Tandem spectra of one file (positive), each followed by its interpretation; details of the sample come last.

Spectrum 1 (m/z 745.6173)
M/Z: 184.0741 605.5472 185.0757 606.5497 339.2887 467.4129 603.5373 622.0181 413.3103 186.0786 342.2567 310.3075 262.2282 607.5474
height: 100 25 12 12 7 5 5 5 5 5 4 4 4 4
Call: sphingomyelin; SM 37:1;O2; C42H85N2O6P; [M+H]+. It comes off at 487 s.
Assigned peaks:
339.2887: C21H39O3+

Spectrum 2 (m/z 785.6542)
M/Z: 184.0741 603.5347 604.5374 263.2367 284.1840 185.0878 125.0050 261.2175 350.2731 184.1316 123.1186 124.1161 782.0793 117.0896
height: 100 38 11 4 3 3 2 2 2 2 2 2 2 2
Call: SM 40:2;O2, C45H89N2O6P, [M+H]+; sphingomyelin by its class-specific fragments. Sum composition; the individual chains are not resolved. It comes off at 583 s.

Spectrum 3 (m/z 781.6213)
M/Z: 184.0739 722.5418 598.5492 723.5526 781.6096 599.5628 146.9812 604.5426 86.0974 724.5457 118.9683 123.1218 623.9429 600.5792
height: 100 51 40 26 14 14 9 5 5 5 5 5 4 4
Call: Composition C43H87N2NaO6P+; not identified further. It comes off at 516 s.
Assigned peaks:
146.9812: C2H5NaO4P+

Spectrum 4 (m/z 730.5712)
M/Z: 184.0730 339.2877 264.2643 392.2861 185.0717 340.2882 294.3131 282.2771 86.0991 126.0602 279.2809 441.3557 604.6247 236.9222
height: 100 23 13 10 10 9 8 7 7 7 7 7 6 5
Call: Formula only (level 4): ion C41H81NO7P+; adduct uncertain. It comes off at 485 s.
Assigned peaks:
339.2877: C21H39O3+

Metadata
Instrument: maXis
Study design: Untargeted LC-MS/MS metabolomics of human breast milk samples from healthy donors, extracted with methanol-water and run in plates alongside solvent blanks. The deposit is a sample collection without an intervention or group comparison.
Run details: method: positive ESI, C18 RP-UPLC, maXis Impact, methanol blank; run type: blank
MassIVE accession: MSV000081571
